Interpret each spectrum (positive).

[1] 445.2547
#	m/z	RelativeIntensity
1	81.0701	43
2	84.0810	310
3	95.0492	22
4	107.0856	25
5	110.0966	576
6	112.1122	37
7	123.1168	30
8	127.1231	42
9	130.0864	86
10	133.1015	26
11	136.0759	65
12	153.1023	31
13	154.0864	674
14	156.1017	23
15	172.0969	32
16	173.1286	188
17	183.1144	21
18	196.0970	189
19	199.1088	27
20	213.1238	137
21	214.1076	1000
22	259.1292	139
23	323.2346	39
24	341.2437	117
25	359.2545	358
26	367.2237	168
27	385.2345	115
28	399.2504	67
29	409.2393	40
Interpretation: Ion C21H37N2O8+, likely [M+H]+ of C21H36N2O8; structure open. tR 413 s.

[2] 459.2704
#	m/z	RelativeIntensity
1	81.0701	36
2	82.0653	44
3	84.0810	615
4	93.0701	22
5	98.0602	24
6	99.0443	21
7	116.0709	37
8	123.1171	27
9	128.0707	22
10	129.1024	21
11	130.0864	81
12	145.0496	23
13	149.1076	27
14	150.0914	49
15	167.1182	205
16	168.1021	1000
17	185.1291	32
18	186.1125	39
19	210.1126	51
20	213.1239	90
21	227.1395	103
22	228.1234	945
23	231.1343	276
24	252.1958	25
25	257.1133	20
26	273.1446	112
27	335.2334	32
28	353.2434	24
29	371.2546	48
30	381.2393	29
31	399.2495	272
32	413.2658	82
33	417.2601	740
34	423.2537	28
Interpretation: Ion C22H39N2O8+, likely [M+H]+ of C22H38N2O8; structure open. tR 419 s.

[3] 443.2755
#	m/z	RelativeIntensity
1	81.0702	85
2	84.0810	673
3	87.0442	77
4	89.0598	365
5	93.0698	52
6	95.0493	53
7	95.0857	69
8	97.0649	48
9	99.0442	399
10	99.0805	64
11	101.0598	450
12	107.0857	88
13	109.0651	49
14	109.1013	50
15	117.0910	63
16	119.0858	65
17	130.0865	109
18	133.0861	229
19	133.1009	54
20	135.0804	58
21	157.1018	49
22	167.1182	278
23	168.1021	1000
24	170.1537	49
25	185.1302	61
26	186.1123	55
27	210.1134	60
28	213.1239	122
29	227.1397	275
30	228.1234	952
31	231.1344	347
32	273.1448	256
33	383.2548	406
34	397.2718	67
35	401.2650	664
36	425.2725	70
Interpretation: Ion C22H39N2O7+, likely [M+H]+ of C22H38N2O7; structure open. Likely class: Carboxylic acids and derivatives. tR 441 s.

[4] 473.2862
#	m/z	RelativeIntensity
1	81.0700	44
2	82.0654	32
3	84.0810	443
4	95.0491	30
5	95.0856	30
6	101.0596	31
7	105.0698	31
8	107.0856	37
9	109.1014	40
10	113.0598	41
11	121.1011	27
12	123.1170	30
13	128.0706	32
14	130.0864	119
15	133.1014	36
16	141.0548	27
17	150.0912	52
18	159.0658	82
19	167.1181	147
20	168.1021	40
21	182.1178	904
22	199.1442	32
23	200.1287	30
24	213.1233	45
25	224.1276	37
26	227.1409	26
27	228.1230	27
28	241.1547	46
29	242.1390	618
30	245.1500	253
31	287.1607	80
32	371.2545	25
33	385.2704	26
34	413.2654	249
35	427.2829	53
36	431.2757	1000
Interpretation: Ion formula probably C23H41N2O8+. tR 478 s.

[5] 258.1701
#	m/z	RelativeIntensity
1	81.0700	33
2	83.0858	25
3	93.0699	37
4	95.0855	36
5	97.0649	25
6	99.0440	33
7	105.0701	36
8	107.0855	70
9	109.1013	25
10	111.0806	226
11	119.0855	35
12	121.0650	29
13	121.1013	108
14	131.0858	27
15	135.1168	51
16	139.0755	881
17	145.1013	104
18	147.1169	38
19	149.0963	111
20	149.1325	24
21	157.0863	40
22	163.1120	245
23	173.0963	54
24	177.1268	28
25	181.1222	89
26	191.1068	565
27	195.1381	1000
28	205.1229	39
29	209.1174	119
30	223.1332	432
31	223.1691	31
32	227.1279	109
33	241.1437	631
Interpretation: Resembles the [M+NH4]+ spectrum of 3-[4-methyl-1-(2-methylpropanoyl)-3-oxocyclohexyl]butanoic acid (CC(C)C(=O)C1(C(C)CC(=O)O)CCC(C)C(=O)C1, m/z 286.2013); the precursor differs by -C2H4. Formula C13H20O4, [M+NH4]+. Treat the relationship as a lead only. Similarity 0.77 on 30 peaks. tR 498 s.

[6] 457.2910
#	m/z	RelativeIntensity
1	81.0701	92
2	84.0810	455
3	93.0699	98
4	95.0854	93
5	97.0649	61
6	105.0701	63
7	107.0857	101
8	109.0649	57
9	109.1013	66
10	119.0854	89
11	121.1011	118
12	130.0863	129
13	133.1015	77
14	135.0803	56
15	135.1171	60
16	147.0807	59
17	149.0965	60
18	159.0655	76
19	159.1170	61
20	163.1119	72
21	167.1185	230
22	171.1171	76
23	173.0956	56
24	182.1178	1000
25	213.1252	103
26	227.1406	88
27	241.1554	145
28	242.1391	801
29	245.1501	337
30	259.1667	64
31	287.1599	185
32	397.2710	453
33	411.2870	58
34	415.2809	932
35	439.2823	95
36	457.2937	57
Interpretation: Ion C23H41N2O7+, likely [M+H]+ of C23H40N2O7; structure open. tR 501 s.

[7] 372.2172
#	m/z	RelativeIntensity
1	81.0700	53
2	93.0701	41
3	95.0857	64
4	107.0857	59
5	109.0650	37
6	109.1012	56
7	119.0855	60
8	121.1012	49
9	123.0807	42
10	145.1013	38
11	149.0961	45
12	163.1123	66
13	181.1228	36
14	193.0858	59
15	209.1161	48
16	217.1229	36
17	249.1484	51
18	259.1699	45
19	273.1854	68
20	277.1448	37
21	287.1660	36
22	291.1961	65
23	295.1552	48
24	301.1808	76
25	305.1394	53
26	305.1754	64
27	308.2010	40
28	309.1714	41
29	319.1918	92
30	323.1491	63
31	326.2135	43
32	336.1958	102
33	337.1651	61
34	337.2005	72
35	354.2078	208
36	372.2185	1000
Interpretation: Composition C22H30NO4+; not identified further. tR 505 s.

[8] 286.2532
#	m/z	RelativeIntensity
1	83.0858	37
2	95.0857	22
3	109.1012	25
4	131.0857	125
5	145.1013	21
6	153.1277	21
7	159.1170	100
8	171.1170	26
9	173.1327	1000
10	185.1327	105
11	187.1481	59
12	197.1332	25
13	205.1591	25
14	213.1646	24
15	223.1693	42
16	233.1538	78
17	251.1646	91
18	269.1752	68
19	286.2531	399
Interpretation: Composition C20H32N+; not identified further. tR 521 s.

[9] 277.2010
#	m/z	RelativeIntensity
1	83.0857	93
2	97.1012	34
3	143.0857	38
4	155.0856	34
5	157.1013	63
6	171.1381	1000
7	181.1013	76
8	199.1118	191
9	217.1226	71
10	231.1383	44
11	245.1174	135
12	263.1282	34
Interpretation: Ion C14H29O5+, likely [M+H]+ of C14H28O5; structure open. Likely class: Fatty Acyls. tR 529 s.

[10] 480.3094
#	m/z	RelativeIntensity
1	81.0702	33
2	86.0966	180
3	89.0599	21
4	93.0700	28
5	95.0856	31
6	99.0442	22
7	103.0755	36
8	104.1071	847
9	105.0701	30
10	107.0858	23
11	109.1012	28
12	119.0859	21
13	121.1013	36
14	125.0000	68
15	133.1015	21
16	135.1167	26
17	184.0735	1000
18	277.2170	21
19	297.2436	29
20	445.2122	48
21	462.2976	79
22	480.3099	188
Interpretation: lysophosphatidylcholine; LPC 15:1; C23H46NO7P; [M+H]+. The chain is known only by its carbons and double bonds. tR 585 s.

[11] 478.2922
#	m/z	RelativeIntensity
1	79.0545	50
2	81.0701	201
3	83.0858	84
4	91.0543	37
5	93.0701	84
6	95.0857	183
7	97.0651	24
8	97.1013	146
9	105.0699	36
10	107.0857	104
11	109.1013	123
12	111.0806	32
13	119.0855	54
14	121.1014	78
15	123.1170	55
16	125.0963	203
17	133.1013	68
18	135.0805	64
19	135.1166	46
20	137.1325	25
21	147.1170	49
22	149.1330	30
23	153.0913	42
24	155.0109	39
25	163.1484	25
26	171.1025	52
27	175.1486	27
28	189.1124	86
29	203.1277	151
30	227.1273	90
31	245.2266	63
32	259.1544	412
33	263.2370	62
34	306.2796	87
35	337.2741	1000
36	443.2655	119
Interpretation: Level 3: LPE 18:2 | C23H44NO7P | [M+H]+. Double-bond position and branching are not determined. tR 605 s.

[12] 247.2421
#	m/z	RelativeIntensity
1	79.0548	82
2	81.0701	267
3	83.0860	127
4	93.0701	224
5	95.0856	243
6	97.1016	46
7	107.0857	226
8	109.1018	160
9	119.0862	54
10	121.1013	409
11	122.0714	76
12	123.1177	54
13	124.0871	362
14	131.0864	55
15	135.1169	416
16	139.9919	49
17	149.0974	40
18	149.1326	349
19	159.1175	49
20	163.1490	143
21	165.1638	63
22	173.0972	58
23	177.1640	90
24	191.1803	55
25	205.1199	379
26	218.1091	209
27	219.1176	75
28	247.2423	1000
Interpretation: Composition C18H31+; not identified further. May be an in-source fragment. tR 677 s.

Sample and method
Source given for the study: environmental samples
MS platform: Q Exactive
Preparation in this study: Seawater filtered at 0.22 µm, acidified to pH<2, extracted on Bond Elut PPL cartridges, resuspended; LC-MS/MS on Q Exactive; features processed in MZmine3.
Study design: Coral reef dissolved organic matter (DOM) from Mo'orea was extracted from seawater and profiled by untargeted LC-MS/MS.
Method: Q Exactive LC-MS/MS, PPL extract
Setting: coral reef, Mo'orea
Material: seawater DOM (PPL extract)
Project: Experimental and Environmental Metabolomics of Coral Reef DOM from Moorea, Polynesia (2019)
